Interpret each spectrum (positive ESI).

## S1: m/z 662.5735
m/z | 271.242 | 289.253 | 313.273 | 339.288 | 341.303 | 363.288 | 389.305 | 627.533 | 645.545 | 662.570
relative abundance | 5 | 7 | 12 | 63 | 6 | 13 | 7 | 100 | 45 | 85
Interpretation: Lipid: DG 38:4 (C41H72O5, [M+NH4]+). RT = 7.9 min.
Peaks: 271.242 C20H31+; 289.253 C20H33O+; 313.273 C19H37O3+; 339.288 C21H39O3+; 341.303 C21H41O3+; 363.288 C23H39O3+; 389.305 C25H41O3+; 627.533 C41H71O4+ (loss of H2O + NH3); 645.545 C41H73O5+ (loss of NH3); 662.570 precursor

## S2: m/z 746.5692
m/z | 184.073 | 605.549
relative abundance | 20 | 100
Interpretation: Composition C41H81NO8P+; not identified further. Class: Glycerophospholipids. RT = 7.5 min.
Peaks: 184.073 C5H15NO4P+; 605.549 C39H73O4+

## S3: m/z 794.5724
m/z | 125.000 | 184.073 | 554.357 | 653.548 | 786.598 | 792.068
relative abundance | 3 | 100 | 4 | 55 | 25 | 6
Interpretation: Composition C45H81NO8P+; not identified further. Class: Glycerophospholipids. RT = 7.1 min.
Peaks: 184.073 C5H15NO4P+

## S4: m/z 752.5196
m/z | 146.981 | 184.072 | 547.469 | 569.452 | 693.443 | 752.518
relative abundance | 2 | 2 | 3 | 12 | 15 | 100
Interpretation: Ion C40H76NNaO8P+, likely [M+Na]+ of C40H76NO8P; structure open. Class: Glycerophospholipids. RT = 5.7 min.
Peaks: 146.981 C2H5NaO4P+; 547.469 C33H64NaO4+; 693.443 C37H67NaO8P+ (loss of C3H9N); 752.518 precursor

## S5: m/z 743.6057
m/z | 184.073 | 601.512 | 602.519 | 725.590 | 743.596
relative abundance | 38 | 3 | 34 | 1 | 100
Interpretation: Lipid: SM 37:2;O2 (C42H83N2O6P, [M+H]+). Only the total of carbons and double bonds is known. RT = 6.4 min.
Peaks: 184.073 C5H15NO4P+

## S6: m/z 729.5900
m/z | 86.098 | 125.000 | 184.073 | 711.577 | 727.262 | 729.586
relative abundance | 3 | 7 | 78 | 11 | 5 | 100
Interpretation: SM 36:2;O2, C41H81N2O6P, [M+H]+; sphingomyelin by its class-specific fragments. Only the total of carbons and double bonds is known. RT = 6.0 min.
Peaks: 125.000 C2H6O4P+; 184.073 C5H15NO4P+; 711.577 C41H80N2O5P+ (loss of H2O); 729.586 precursor

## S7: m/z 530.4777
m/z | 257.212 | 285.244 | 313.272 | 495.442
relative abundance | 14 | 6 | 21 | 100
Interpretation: diacylglycerol; DG 28:0; C31H60O5; [M+NH4]+. RT = 6.8 min.
Peaks: 257.212 C15H29O3+; 285.244 C17H33O3+; 313.272 C19H37O3+; 495.442 C31H59O4+ (loss of H2O + NH3)

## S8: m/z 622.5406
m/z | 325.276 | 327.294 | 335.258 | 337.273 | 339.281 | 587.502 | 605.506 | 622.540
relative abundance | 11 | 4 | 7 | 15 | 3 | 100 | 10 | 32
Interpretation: Tentative composition C38H72NO5+. RT = 7.5 min.
Peaks: 325.276 C20H37O3+; 335.258 C21H35O3+; 337.273 C21H37O3+; 587.502 C38H67O4+ (loss of H2O + NH3); 622.540 precursor

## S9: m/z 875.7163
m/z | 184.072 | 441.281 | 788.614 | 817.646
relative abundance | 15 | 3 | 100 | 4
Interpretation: No annotation. RT = 7.5 min

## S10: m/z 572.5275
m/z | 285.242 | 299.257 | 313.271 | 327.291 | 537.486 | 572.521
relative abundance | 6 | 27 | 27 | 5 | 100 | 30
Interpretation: Tentative composition C34H70NO5+. RT = 7.5 min.
Peaks: 285.242 C17H33O3+; 299.257 C18H35O3+; 327.291 C20H39O3+; 537.486 C34H65O4+ (loss of H2O + NH3); 572.521 precursor

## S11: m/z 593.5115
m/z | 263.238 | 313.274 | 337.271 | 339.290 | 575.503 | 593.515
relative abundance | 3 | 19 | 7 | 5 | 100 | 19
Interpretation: Ion C37H69O5+, likely [M+H]+ of C37H68O5; structure open. Class: Glycerolipids. RT = 7.6 min.
Peaks: 313.274 C19H37O3+; 339.290 C21H39O3+; 575.503 C37H67O4+ (loss of H2O); 593.515 precursor

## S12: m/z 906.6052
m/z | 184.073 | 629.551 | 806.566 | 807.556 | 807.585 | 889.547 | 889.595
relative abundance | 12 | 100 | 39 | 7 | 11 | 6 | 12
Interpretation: Composition C47H89NO13P+; not identified further. Class: Glycerophospholipids. RT = 6.0 min.
Peaks: 184.073 C5H15NO4P+; 629.551 C41H73O4+; 807.556 C46H80O9P+ (loss of CH9NO4)

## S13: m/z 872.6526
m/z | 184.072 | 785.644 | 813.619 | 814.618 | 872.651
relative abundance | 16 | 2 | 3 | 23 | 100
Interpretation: [M+H]+ of PC O-44:8, C52H90NO7P (rule-based lipid annotation). RT = 7.3 min.
Peaks: 184.072 C9H12O4+•; 813.619 C50H86O6P+ (loss of C2H5NO); 872.651 precursor

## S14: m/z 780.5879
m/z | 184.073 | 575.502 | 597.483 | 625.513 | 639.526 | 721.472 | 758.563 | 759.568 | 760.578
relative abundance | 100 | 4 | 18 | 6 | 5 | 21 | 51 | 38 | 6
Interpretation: The ion is best explained as C45H83NO7P+. RT = 6.5 min.
Peaks: 184.073 C5H15NO4P+; 597.483 C32H70O7P+

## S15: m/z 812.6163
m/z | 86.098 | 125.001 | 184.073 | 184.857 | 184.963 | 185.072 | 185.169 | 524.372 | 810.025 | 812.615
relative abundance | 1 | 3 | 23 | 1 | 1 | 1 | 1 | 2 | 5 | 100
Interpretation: PC 38:3, C46H86NO8P, [M+H]+; phosphatidylcholine by its class-specific fragments. Only the total of carbons and double bonds is known. RT = 7.2 min.
Peaks: 125.001 C2H6O4P+; 184.073 C5H15NO4P+; 524.372 C26H55NO7P+; 812.615 precursor

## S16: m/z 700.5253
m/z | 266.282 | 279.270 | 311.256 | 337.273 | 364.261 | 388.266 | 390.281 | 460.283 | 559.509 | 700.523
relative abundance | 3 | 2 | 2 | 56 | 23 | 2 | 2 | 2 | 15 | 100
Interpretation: Level 3: C39H74NO7P | [M+H]+ | PE O-34:3 or isomer. Compound class: ether phosphatidylethanolamine. RT = 6.6 min.
Peaks: 279.270 C19H35O+; 337.273 C21H37O3+; 364.261 C18H39NO4P+; 460.283 C23H43NO6P+; 559.509 C37H67O3+; 700.523 precursor

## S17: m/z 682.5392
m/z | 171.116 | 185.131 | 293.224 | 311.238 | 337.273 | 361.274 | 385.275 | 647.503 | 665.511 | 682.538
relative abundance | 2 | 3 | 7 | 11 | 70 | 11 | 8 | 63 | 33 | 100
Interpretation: Tentative composition C43H72NO5+. RT = 7.1 min.
Peaks: 311.238 C22H31O+; 337.273 C21H37O3+; 361.274 C23H37O3+; 385.275 C25H37O3+; 647.503 C43H67O4+ (loss of H2O + NH3); 665.511 C43H69O5+ (loss of NH3); 682.538 precursor

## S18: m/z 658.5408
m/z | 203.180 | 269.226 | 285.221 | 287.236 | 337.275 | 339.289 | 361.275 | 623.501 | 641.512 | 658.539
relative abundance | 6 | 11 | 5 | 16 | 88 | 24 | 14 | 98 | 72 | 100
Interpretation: Fragments are those of a diacylglycerol. Mass fits DG 18:2_20:4, C41H68O5, as [M+NH4]+. RT = 7.2 min.
Peaks: 203.180 C15H23+; 269.226 C20H29+; 285.221 C20H29O+; 287.236 C20H31O+; 337.275 C21H37O3+; 339.289 C21H39O3+; 361.275 C23H37O3+; 623.501 C41H67O4+ (loss of H2O + NH3); 641.512 C41H69O5+ (loss of NH3); 658.539 precursor

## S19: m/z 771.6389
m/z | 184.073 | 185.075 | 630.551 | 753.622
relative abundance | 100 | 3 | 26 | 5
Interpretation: sphingomyelin; SM 39:2;O2; C44H87N2O6P; [M+H]+. Only the total of carbons and double bonds is known. RT = 7.1 min.
Peaks: 184.073 C5H15NO4P+

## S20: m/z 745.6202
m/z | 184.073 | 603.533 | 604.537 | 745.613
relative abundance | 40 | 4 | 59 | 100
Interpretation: Fragments are those of a sphingomyelin. Mass fits SM 37:1;O2, C42H85N2O6P, as [M+H]+. RT = 6.9 min.
Peaks: 184.073 C5H15NO4P+

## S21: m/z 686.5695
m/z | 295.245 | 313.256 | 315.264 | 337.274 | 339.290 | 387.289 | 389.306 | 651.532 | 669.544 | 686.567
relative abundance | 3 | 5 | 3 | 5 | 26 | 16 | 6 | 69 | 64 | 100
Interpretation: [M+NH4]+ of DG 40:6, C43H72O5 (rule-based lipid annotation). RT = 7.7 min.
Peaks: 337.274 C21H37O3+; 339.290 C21H39O3+; 387.289 C25H39O3+; 389.306 C25H41O3+; 651.532 C43H71O4+ (loss of H2O + NH3); 669.544 C43H73O5+ (loss of NH3); 686.567 precursor

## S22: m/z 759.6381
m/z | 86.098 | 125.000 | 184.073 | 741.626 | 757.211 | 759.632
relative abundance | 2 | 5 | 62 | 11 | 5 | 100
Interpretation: [M+H]+ of SM 38:1;O2, C43H87N2O6P (rule-based lipid annotation). Sum composition; the individual chains are not resolved. RT = 7.2 min.
Peaks: 125.000 C2H6O4P+; 184.073 C5H15NO4P+; 741.626 C43H86N2O5P+ (loss of H2O); 759.632 precursor

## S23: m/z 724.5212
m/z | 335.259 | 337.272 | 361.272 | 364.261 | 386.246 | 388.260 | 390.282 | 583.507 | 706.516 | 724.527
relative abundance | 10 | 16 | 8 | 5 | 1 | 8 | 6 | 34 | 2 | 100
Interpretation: Ion C41H75NO7P+, likely [M+H]+ of C41H74NO7P; structure open. Class: Glycerophospholipids. RT = 6.4 min.
Peaks: 335.259 C21H35O3+; 361.272 C23H37O3+; 364.261 C18H39NO4P+; 388.260 C20H39NO4P+; 583.507 C39H67O3+; 706.516 C41H73NO6P+ (loss of H2O); 724.527 precursor

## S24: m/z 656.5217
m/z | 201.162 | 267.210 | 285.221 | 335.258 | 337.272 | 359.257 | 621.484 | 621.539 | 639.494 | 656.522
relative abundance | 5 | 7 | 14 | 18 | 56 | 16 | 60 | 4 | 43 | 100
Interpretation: [M+NH4]+ of DG 18:2_20:5, C41H66O5 (rule-based lipid annotation). RT = 6.9 min.
Peaks: 267.210 C20H27+; 285.221 C20H29O+; 335.258 C21H35O3+; 337.272 C21H37O3+; 359.257 C23H35O3+; 656.522 precursor

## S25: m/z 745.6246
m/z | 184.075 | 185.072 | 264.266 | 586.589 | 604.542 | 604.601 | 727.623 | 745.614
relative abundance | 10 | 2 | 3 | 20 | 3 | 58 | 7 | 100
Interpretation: Composition C42H86N2O6P+; not identified further. Class: Organic phosphoric acids and derivatives. RT = 7.8 min.
Peaks: 184.075 C5H15NO4P+; 604.542 C35H75NO4P+; 604.601 C40H78NO2+

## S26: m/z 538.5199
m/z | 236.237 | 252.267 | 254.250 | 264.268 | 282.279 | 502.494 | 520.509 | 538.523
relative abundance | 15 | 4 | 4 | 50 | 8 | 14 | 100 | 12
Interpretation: ceramide; Cer 34:1;O2; C34H67NO3; [M+H]+. Sum composition; the individual chains are not resolved. RT = 6.9 min.
Peaks: 236.237 C16H30N+; 264.268 C18H34N+; 282.279 C18H36NO+; 520.509 C34H66NO2+ (loss of H2O); 538.523 precursor

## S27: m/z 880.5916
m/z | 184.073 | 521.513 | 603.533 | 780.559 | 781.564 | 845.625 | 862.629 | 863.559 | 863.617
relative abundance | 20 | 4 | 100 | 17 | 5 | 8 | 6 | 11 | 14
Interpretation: phosphatidylinositol; PI 36:2; C45H83O13P; [M+NH4]+. RT = 5.8 min.
Peaks: 603.533 C39H71O4+

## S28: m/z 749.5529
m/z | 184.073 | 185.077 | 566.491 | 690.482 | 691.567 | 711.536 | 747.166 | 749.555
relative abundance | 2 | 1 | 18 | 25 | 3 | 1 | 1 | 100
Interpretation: Ion C41H79N2NaO6P+, likely [M+Na]+ of C41H79N2O6P; structure open. Class: Sphingolipids. RT = 5.5 min.
Peaks: 690.482 C38H70NNaO6P+ (loss of C3H9N); 749.555 precursor

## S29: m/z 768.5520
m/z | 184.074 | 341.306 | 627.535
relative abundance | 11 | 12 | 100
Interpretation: Composition C43H79NO8P+; not identified further. Class: Glycerophospholipids. RT = 7.0 min.
Peaks: 184.074 C5H15NO4P+; 341.306 C21H41O3+; 627.535 C41H71O4+

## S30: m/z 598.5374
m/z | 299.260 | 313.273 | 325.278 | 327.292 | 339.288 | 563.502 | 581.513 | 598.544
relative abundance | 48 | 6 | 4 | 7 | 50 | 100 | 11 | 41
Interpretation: [M+NH4]+ of DG 15:0_18:1, C36H68O5 (rule-based lipid annotation). RT = 7.6 min.
Peaks: 299.260 C18H35O3+; 313.273 C19H37O3+; 339.288 C21H39O3+; 563.502 C36H67O4+ (loss of H2O + NH3); 581.513 C36H69O5+ (loss of NH3); 598.544 precursor

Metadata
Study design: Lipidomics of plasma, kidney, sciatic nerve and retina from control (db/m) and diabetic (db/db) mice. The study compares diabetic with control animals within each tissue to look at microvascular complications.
Run type: pooled QC
Study: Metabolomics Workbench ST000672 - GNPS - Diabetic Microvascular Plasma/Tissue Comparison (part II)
